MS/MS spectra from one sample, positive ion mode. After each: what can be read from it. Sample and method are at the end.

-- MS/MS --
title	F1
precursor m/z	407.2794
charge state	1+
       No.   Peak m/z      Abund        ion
         1   105.0704         14    C8H9+
         2   119.0868         13   C9H11+
         3   145.1021         14  C11H13+
         4   147.1163         29  C11H15+
         5   157.1026         16  C12H13+
         6   159.1162         31
         7   161.1332         16  C12H17+
         8   197.1336         35  C15H17+
         9   199.1498         18
        10   211.1484         13  C16H19+
        11   213.1645         54  C16H21+
        12   214.1676         12
        13   225.1646         15
        14   231.1752         13 C16H23O+
        15   243.1384         41
        16   307.2421         65  C23H31+
        17   308.2451         14
        18   325.2528         31 C23H33O+ (loss of CH6O4)
        19   335.2375         32 C24H31O+ (loss of H8O4)
        20   353.2485        100 C24H33O2+ (loss of 3 H2O)
        21   354.2489         21
        22   371.2570         20
Result: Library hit: 3-alpha-7-beta-12-keto; C24H38O5; [M+H]+; C(CC(=O)O)C(C)C1CCC2C3C(O)CC4CC(O)CCC4(C)C3CC(=O)C12C. Stereochemistry is not determined. Elutes at 4.9 min.

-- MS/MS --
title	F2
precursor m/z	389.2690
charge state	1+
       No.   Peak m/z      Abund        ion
         1    95.0865         25   C7H11+
         2   105.0705         24    C8H9+
         3   107.0854         31   C8H11+
         4   119.0869         22
         5   145.1014         33  C11H13+
         6   157.1009         36  C12H13+
         7   159.1172         34  C12H15+
         8   175.1133         23
         9   183.1153         25
        10   185.1320         22  C14H17+
        11   197.1313         30
        12   209.1337         33  C16H17+
        13   211.1490         34  C16H19+
        14   225.1629         27
        15   227.1430         36 C16H19O+
        16   235.1494         33
        17   245.1539         25 C16H21O2+
        18   317.2275         23 C24H29+ (loss of H8O4)
        19   335.2367         79 C24H31O+ (loss of 3 H2O)
        20   353.2480        100 C24H33O2+ (loss of 2 H2O)
        21   354.2510         27
        22   371.2593         35 C24H35O3+ (loss of H2O)
Result: Ion formula C24H37O4+; adduct and structure open. Elutes at 5.3 min.

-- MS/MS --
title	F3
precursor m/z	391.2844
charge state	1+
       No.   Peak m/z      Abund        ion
         1    95.0868         16
         2   107.0861         18   C8H11+
         3   119.0876         22
         4   121.1016         37   C9H13+
         5   133.1011         27  C10H13+
         6   135.1167         17  C10H15+
         7   145.1016         28  C11H13+
         8   147.1170         47  C11H15+
         9   159.1173         34  C12H15+
        10   161.1339         21
        11   173.1347         17
        12   199.1487         20  C15H19+
        13   201.1629         30
        14   213.1640         27  C16H21+
        15   215.1799        100  C16H23+
        16   216.1860         22
        17   261.1844         22
        18   309.2596         24 C23H33+ (loss of CH6O4)
        19   327.2670         51
        20   328.2692         16
        21   337.2526         23 C24H33O+ (loss of 3 H2O)
        22   355.2624         43
Result: 12-Ketolithocholic acid, C24H38O4, [M+H]+, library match (level 2). SMILES CC(CCC(=O)O)C1CCC2C3CCC4CC(O)CCC4(C)C3CC(=O)C12C. Elutes at 5.8 min.

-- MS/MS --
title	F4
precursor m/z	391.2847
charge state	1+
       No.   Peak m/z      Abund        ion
         1   107.0860         26   C8H11+
         2   119.0864         23   C9H11+
         3   121.1015         18   C9H13+
         4   133.1011         23  C10H13+
         5   135.1172         18  C10H15+
         6   145.1016         32  C11H13+
         7   147.1171         59  C11H15+
         8   149.1328         21  C11H17+
         9   159.1169         30  C12H15+
        10   161.1331         56  C12H17+
        11   187.1485         20  C14H19+
        12   199.1483         37  C15H19+
        13   201.1638         34  C15H21+
        14   213.1639         35  C16H21+
        15   215.1797         55  C16H23+
        16   309.2579         71 C23H33+ (loss of CH6O4)
        17   319.2418         20 C24H31+ (loss of H8O4)
        18   327.2683         81 C23H35O+ (loss of CH2O2 + H2O)
        19   337.2525         49 C24H33O+ (loss of 3 H2O)
        20   355.2632        100 C24H35O2+ (loss of 2 H2O)
        21   356.2658         24
        22   373.2750         22 C24H37O3+ (loss of H2O)
Result: [M+H]+, C24H38O4, CC(CCC(=O)O)C1CCC2C3CCC4CC(O)CCC4(C)C3CC(=O)C12C, 12-Ketolithocholic acid [level 2]. Elutes at 5.8 min.

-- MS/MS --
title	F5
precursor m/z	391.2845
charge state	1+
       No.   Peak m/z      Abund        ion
         1   107.0862         31   C8H11+
         2   119.0864         26   C9H11+
         3   121.1018         29   C9H13+
         4   133.1016         36  C10H13+
         5   135.1172         22  C10H15+
         6   145.1013         44  C11H13+
         7   147.1172         69  C11H15+
         8   149.1330         24  C11H17+
         9   159.1173         34  C12H15+
        10   161.1329         68  C12H17+
        11   173.1325         21  C13H17+
        12   175.1482         21  C13H19+
        13   187.1485         25  C14H19+
        14   199.1488         44  C15H19+
        15   201.1644         45  C15H21+
        16   213.1639         36  C16H21+
        17   215.1794         63  C16H23+
        18   309.2576         82 C23H33+ (loss of CH6O4)
        19   327.2681         82 C23H35O+ (loss of CH2O2 + H2O)
        20   337.2532         53 C24H33O+ (loss of 3 H2O)
        21   355.2633        100 C24H35O2+ (loss of 2 H2O)
        22   356.2665         21
Result: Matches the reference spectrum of 12-Ketolithocholic acid. Formula C24H38O4, ion [M+H]+, structure C12CC(=O)C3(C)C(C(C)CCC(=O)O)CCC3C1CCC1CC(O)CCC12C. Elutes at 5.9 min.

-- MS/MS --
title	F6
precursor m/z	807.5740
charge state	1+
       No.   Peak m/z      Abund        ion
         1   413.2665        100 C24H38NaO4+
         2   414.2700         51
         3   415.2784         20
         4   416.2855          4
         5   431.2770          3
Result: Ion formula C48H80NaO8+; adduct and structure open. Likely class: Steroids and steroid derivatives. Elutes at 6.0 min.
Ranked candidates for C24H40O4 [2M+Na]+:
0.12 ChenoDeoxyCholic acid, CC(CCC(=O)O)C1CCC2C3C(O)CC4CC(O)CCC4(C)C3CCC12C
0.09 Hyodeoxycholic acid, CC(CCC(=O)O)C1CCC2C3CC(O)C4CC(O)CCC4(C)C3CCC12C
0.07 CC(CCC(=O)O)C1CCC2C3CCC4CC(O)CCC4(C)C3C(O)CC12C
0.03 Isodeoxycholic acid, CC(CCC(=O)O)C1CCC2C3C(O)CC4CCCCC4(C)C3CC(O)C12C
0.69 something else

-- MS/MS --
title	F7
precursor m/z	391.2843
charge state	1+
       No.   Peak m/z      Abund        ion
         1   107.0860         11   C8H11+
         2   119.0860          9   C9H11+
         3   121.1015          9   C9H13+
         4   133.1015         11  C10H13+
         5   145.1015         66  C11H13+
         6   147.1172         18  C11H15+
         7   149.1328         24  C11H17+
         8   159.1170         16  C12H15+
         9   161.1328         12  C12H17+
        10   185.1330          9  C14H17+
        11   199.1485         27  C15H19+
        12   201.1642         19  C15H21+
        13   213.1639         19  C16H21+
        14   215.1795         22  C16H23+
        15   227.1797         14  C17H23+
        16   245.1536          9 C16H21O2+
        17   309.2579        100 C23H33+ (loss of CH6O4)
        18   310.2611         24
        19   319.2425          9 C24H31+ (loss of H8O4)
        20   337.2526         22 C24H33O+ (loss of 3 H2O)
        21   355.2631         48 C24H35O2+ (loss of 2 H2O)
        22   356.2670         12
Result: C24H38O4, seen as [M+H]+. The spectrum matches 12-Ketolithocholic acid, C1C(O)CCC2(C)C1CCC1C2CC(=O)C2(C)C(C(C)CCC(=O)O)CCC12 (MSI level 2). Elutes at 6.0 min.

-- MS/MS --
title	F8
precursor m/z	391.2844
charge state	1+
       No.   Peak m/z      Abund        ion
         1   107.0861         11   C8H11+
         2   119.0857         11   C9H11+
         3   133.1016         12  C10H13+
         4   145.1016         71  C11H13+
         5   146.1052          9
         6   147.1172         18  C11H15+
         7   149.1328         27  C11H17+
         8   159.1173         17  C12H15+
         9   161.1328         13  C12H17+
        10   185.1325          9  C14H17+
        11   199.1482         27  C15H19+
        12   201.1638         20  C15H21+
        13   213.1641         20  C16H21+
        14   215.1795         22  C16H23+
        15   227.1800         13  C17H23+
        16   245.1534          9 C16H21O2+
        17   309.2578        100 C23H33+ (loss of CH6O4)
        18   310.2612         24
        19   319.2426         10 C24H31+ (loss of H8O4)
        20   337.2525         22 C24H33O+ (loss of 3 H2O)
        21   355.2630         47 C24H35O2+ (loss of 2 H2O)
        22   356.2670         12
Result: C24H38O4, seen as [M+H]+. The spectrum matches 12-Ketolithocholic acid, CC(CCC(=O)O)C1CCC2C3CCC4CC(O)CCC4(C)C3CC(=O)C12C (MSI level 2). A positional isomer or stereoisomer could give the same spectrum. Elutes at 6.1 min.

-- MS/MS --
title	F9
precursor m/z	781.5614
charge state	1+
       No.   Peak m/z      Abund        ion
         1   145.1013          4
         2   215.1800          3
         3   245.1539          3
         4   309.2580         61  C23H33+
         5   310.2614         15
         6   319.2421          4
         7   327.2675          3
         8   337.2526         22 C24H33O+
         9   338.2569          6
        10   355.2632         92 C24H35O2+
        11   356.2665         24
        12   357.2700          3
        13   373.2737        100 C24H37O3+
        14   374.2772         28
        15   375.2797          4
        16   391.2841         39 C24H39O4+
        17   392.2870         11
Result: Ion formula C48H77O8+; adduct and structure open. Elutes at 6.1 min.

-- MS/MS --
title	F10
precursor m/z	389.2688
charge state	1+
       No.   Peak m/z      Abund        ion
         1   105.0703         11    C8H9+
         2   107.0862         11   C8H11+
         3   119.0858         12   C9H11+
         4   133.1015         14  C10H13+
         5   145.1017         48  C11H13+
         6   147.1171         93  C11H15+
         7   148.1205         12
         8   157.1017         13  C12H13+
         9   159.1175         19  C12H15+
        10   161.1331         19  C12H17+
        11   171.1175         11  C13H15+
        12   197.1333         16  C15H17+
        13   199.1482         32  C15H19+
        14   211.1485         18  C16H19+
        15   213.1640         31  C16H21+
        16   243.1382         10 C16H19O2+
        17   307.2424         29 C23H31+ (loss of CH6O4)
        18   325.2527        100 C23H33O+ (loss of CH2O2 + H2O)
        19   326.2559         22
        20   335.2372         21 C24H31O+ (loss of 3 H2O)
        21   353.2475         29 C24H33O2+ (loss of 2 H2O)
        22   371.2582         19 C24H35O3+ (loss of H2O)
Result: Ion formula C24H37O4+; adduct and structure open. Likely class: Steroids and steroid derivatives. Elutes at 6.1 min.

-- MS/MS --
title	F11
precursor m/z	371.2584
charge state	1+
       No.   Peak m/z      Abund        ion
         1   105.0701         14    C8H9+
         2   119.0860          9   C9H11+
         3   133.1017         12  C10H13+
         4   145.1016         45  C11H13+
         5   147.1172        100  C11H15+
         6   148.1211         10
         7   157.1014         12  C12H13+
         8   159.1169         16  C12H15+
         9   161.1325         17  C12H17+
        10   171.1170          9  C13H15+
        11   173.1319          9  C13H17+
        12   185.1328         10  C14H17+
        13   197.1327         16  C15H17+
        14   199.1479         29  C15H19+
        15   211.1484         14  C16H19+
        16   213.1639         16  C16H21+
        17   243.1374          9
        18   307.2417         21 C23H31+ (loss of CH2O2 + H2O)
        19   325.2528         66 C23H33O+ (loss of CH2O2)
        20   326.2566         13
        21   335.2369         13 C24H31O+ (loss of 2 H2O)
        22   353.2490         15 C24H33O2+ (loss of H2O)
Result: Ion formula C24H35O3+; adduct and structure open. Elutes at 6.1 min.

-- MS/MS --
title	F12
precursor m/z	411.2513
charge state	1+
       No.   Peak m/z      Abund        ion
         1   104.0646          6
         2   107.0866         11   C8H11+
         3   109.1001          4
         4   117.0681          4
         5   119.0864        100   C9H11+
         6   120.0889          5
         7   133.1021          5  C10H13+
         8   135.0795         15
         9   135.1205          3
        10   145.1036          9
        11   147.1154          6
        12   161.1310          6
        13   187.1514          4
        14   213.1619          5
        15   215.1807          7  C16H23+
        16   217.1651          3
        17   229.1601          3
        18   251.1786          4
        19   337.2516          6 C22H34NaO+ (loss of C2H2O3)
        20   355.2665         12
        21   395.2963          6
        22   411.2516         73 C24H36NaO4+ (precursor)
Result: C24H36NaO4+; most likely C24H36O4 as [M+Na]+. No structure assigned. Elutes at 6.2 min.
Ranked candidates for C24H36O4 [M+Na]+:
0.45 3,12-Diketocholanic acid, CC(CCC(=O)O)C1CCC2C3CCC4CC(=O)CCC4(C)C3CC(=O)C12C
0.23 7alpha-hydroxy-3-oxochol-4-en-24-oate, CC(CCC(=O)O)C1CCC2C3C(O)CC4=CC(=O)CCC4(C)C3CCC12C
0.08 3,6-Diketocholanic acid, CC(CCC(=O)O)C1CCC2C3CC(=O)C4CC(=O)CCC4(C)C3CCC12C
0.24 something else

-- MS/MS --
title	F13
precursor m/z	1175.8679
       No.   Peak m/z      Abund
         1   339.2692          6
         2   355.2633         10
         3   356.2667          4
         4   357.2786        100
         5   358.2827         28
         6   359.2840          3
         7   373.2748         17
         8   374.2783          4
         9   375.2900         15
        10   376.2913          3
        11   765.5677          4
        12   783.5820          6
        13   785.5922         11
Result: No annotation. Elutes at 6.4 min.

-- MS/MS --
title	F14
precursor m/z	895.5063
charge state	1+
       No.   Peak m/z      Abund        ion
         1   109.0289         64  C6H5O2+
         2   109.1001          3
         3   110.0316          5
         4   127.0396         46  C6H7O3+
         5   139.0399          7  C7H7O3+
         6   169.0496        100  C8H9O4+
         7   170.0552          7
         8   187.0593          7
         9   211.0582          5
        10   219.1733          4
        11   229.0707         59 C10H13O6+
        12   230.0721          7
        13   247.0837          4
        14   263.2028          4
        15   271.0807          7
        16   289.0919         64 C12H17O8+
        17   290.0954         10
        18   421.3461          5 C30H45O+
        19   439.3577         11 C30H47O2+
        20   440.3553          4
        21   457.3591          6
        22   458.3732          4
Result: Ion formula C47H75O16+; adduct and structure open. Likely class: Prenol lipids. Elutes at 6.5 min.

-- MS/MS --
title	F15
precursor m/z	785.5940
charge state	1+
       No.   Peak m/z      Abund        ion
         1   221.1547          4 C14H21O2+
         2   321.2682          4
         3   339.2700         12 C24H35O+
         4   355.2651          9 C24H35O2+
         5   357.2787        100 C24H37O2+
         6   358.2837         29
         7   373.2766          5
Result: Ion formula C48H81O8+; adduct and structure open. Elutes at 6.5 min.
Ranked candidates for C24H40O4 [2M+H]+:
0.30 Deoxycholic acid, CC(CCC(=O)O)C1CCC2C3CCC4CC(O)CCC4(C)C3CC(O)C12C
0.70 something else

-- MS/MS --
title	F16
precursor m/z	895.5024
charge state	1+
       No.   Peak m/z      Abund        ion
         1   109.0288         72  C6H5O2+
         2   127.0391         45  C6H7O3+
         3   139.0403         10  C7H7O3+
         4   147.1162          3
         5   169.0502        100  C8H9O4+
         6   170.0528         11
         7   171.0583          3
         8   187.0613          4 C8H11O5+
         9   201.1666          3
        10   203.1727          3
        11   219.1745          4
        12   229.0700         47
        13   271.0829          6 C12H15O7+
        14   289.0918         60 C12H17O8+
        15   290.0974          8
        16   291.0964          4
        17   421.3413          8
        18   439.3560         10
        19   457.3701          9 C30H49O3+
        20   458.3689          4
Result: Ion formula C47H75O16+; adduct and structure open. Likely class: Prenol lipids. Elutes at 6.5 min.

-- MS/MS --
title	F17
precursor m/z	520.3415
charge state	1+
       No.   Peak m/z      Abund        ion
         1    86.0970          4  C5H12N+
         2   104.1080         23 C5H14NO+
         3   120.0803          4
         4   125.0003          7 C2H6O4P+
         5   166.0862          9 C9H12NO2+
         6   184.0742        100 C5H15NO4P+
         7   185.0753          7
         8   431.2567          3
         9   502.3271          9
        10   517.3593          7
        11   520.3416         15 C26H51NO7P+ (precursor)
Result: Lipid: LPC 18:2 (C26H50NO7P, [M+H]+). The chain is known only by its carbons and double bonds. Elutes at 6.6 min.

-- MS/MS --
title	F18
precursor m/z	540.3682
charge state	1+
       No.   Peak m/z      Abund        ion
         1   120.0809         83  C8H10N+
         2   133.1005         11  C10H13+
         3   166.0860        100 C9H12NO2+
         4   167.0897         12
         5   173.1339          8  C13H17+
         6   201.1656         11
         7   213.1663         10
         8   215.1823          8
         9   229.1583         14
        10   239.1775          9
        11   245.1881          9
        12   248.1284         11 C14H18NO3+
        13   320.2497          8
        14   321.2594         22  C24H33+
        15   337.2513         25
        16   339.2667         31
        17   340.2701         13
        18   355.2656         14
        19   474.3384         12 C32H44NO2+ (loss of CH6O3)
        20   502.3279          8
        21   503.3375          8
        22   504.3478         23 C33H46NO3+ (loss of 2 H2O)
Result: Phe-DCA, CC(CCC(=O)NC(Cc1ccccc1)C(=O)O)C1CCC2C3CCC4CC(O)CCC4(C)C3CC(O)C12C or a close isomer (C33H49NO5, [M+H]+). Elutes at 6.7 min.
Ranked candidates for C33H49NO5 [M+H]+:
0.36 Phe-DCA, CC(CCC(=O)NC(Cc1ccccc1)C(=O)O)C1CCC2C3CCC4CC(O)CCC4(C)C3CC(O)C12C
0.09 Phenylalanine conjugated chenodeoxycholic acid, CC(CCC(=O)NC(Cc1ccccc1)C(=O)O)C1CCC2C3C(O)CC4CC(O)CCC4(C)C3CCC12C
0.55 something else

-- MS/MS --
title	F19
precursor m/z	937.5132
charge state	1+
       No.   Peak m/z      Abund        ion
         1   109.0292         46  C6H5O2+
         2   110.0331          4
         3   127.0395          7  C6H7O3+
         4   139.0390          5  C7H7O3+
         5   169.0499        100  C8H9O4+
         6   170.0536         13
         7   211.0615          8 C10H11O5+
         8   271.0816          8 C12H15O7+
         9   331.1025         28 C14H19O9+
        10   421.3474          5 C30H45O+
        11   439.3575          8 C30H47O2+
        12   440.3566          4
        13   457.3698          5 C30H49O3+
Result: Ion formula C49H77O17+; adduct and structure open. Likely class: Prenol lipids. Elutes at 6.9 min.

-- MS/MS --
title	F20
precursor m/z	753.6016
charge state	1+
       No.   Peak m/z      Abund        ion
         1   109.1002          6
         2   135.1174         10  C10H15+
         3   149.1327          6  C11H17+
         4   163.1470          9
         5   169.1220          5 C10H17O2+
         6   177.1613          9
         7   195.1388         16 C12H19O2+
         8   205.1639          6
         9   217.1960          6  C16H25+
        10   249.1847          8 C16H25O2+
        11   263.1965          5
        12   299.2819          6
        13   323.2747         15  C24H35+
        14   341.2828         19
        15   342.2796          8
        16   359.2944        100 C24H39O2+
        17   360.2992         30
Result: Ion formula C48H81O6+; adduct and structure open. Likely class: Steroids and steroid derivatives. Elutes at 7.3 min.

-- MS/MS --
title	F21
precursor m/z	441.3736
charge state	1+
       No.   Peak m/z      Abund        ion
         1    95.0864         76   C7H11+
         2   107.0862         55   C8H11+
         3   109.1016         46   C8H13+
         4   119.0859         41   C9H11+
         5   121.1017         57   C9H13+
         6   133.1018         56  C10H13+
         7   135.1173         66  C10H15+
         8   147.1172         51  C11H15+
         9   149.1327         54  C11H17+
        10   159.1172         39  C12H15+
        11   161.1329         74  C12H17+
        12   163.1486        100  C12H19+
        13   173.1330         36  C13H17+
        14   175.1485         62  C13H19+
        15   177.1638         34  C13H21+
        16   187.1483         32  C14H19+
        17   189.1641         48  C14H21+
        18   201.1639         44  C15H21+
        19   203.1796         75  C15H23+
        20   215.1793         55  C16H23+
        21   229.1954         67  C17H25+
        22   423.3621         37 C30H47O+ (loss of H2O)
Result: Neutral formula C30H48O2 ([M+H]+); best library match Soyaspongenol C, SMILES C12CCC3(C)C(CC=C4C5CC(C)(C)C=CC5(C)CCC43C)C1(C)CCC(O)C2(C)CO. Elutes at 7.6 min.

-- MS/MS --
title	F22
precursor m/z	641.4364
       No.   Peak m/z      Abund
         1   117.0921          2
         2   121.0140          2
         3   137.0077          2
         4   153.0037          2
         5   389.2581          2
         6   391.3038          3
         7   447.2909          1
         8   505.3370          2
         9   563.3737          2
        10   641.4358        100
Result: Unassigned. Elutes at 8.8 min.

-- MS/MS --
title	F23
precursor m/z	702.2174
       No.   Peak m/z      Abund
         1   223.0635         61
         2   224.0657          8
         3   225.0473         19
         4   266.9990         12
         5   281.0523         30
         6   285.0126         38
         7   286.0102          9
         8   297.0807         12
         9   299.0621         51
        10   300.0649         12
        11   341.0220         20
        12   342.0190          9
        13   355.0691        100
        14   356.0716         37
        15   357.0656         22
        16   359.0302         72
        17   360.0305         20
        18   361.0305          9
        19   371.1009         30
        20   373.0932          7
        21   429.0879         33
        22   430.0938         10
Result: No confident match or formula. Elutes at 9.7 min.

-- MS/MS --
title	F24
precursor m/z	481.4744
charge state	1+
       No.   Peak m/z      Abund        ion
         1   225.2342         13
         2   226.2174         91 C14H28NO+
         3   227.2193         11
         4   243.2456         11
         5   254.2493          6 C16H32NO+
         6   281.2950         10 C18H37N2+
         7   282.2796        100 C18H36NO+
         8   283.2849         18
         9   299.3061         14 C18H39N2O+
        10   310.3178          3
Result: C30H61N2O2+; most likely C30H60N2O2 as [M+H]+. No structure assigned. Elutes at 10.2 min.
Ranked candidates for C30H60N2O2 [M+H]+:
0.18 CCCCCCCCCCCCCCCC(=O)NCCNC(=O)CCCCCCCCCCC (in silico)
0.82 something else

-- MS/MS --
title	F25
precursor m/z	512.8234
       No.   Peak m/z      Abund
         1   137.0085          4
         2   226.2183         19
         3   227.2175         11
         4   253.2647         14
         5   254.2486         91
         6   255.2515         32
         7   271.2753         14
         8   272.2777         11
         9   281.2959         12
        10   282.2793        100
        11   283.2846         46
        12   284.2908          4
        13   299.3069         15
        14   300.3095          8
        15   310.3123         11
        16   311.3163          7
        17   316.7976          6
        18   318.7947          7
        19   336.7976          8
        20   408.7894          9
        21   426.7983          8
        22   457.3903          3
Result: No annotation. Elutes at 10.8 min.

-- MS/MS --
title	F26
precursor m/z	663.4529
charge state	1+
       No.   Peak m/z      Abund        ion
         1   383.1395          8
         2   439.2035         32 C26H32O4P+
         3   440.2083          8
         4   495.2682        100 C30H40O4P+
         5   496.2701         29
         6   497.2768          8
         7   551.3289         76 C34H48O4P+
         8   552.3303         26
         9   553.3367          7
        10   607.3909         43 C38H56O4P+ (loss of C4H8)
        11   608.3939         18
        12   609.3986          4
        13   663.4520         12 C42H64O4P+ (precursor)
Result: Level 2: Tris(2,4-di-tert-butylphenyl)phosphate | C42H63O4P | [M+H]+ | CC(C)(C)c1ccc(OP(=O)(Oc2ccc(C(C)(C)C)cc2C(C)(C)C)Oc2ccc(C(C)(C)C)cc2C(C)(C)C)c(C(C)(C)C)c1 A positional isomer or stereoisomer could give the same spectrum. Elutes at 11.4 min.

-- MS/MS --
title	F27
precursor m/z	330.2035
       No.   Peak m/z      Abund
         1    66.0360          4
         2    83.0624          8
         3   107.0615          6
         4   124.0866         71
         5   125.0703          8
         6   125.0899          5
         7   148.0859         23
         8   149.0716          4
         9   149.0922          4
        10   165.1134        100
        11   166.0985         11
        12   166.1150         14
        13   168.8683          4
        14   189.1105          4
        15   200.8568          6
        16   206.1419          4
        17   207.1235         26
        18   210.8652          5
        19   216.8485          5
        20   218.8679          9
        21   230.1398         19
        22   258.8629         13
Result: Not annotated. Elutes at 12.2 min.

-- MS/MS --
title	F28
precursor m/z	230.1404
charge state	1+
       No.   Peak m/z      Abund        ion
         1   100.9568          4
         2   107.0611         28  C6H7N2+
         3   116.9515          3
         4   118.9515          3
         5   118.9670          9
         6   124.0872         60 C6H10N3+
         7   125.0900          4
         8   131.0637          2
         9   134.9614          3
        10   147.0945          3
        11   148.0878         29 C8H10N3+ (loss of C4H6N2)
        12   149.0831         23 C7H9N4+ (loss of C5H7N)
        13   150.0866          4
        14   172.0851          3
        15   189.1140         11 C10H13N4+ (loss of C2H3N)
        16   213.1120          2
        17   230.1398        100 C12H16N5+ (precursor)
Result: Ion formula C12H16N5+; adduct and structure open. Elutes at 12.3 min.

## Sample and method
Sample origin: Acinonyx jubatus
MS platform: maXis
Sample metadata: time: DAY 3; method: C18 positive ESI maXis; health: healthy; treatment: diet change to new meat diet; material: feces
Title: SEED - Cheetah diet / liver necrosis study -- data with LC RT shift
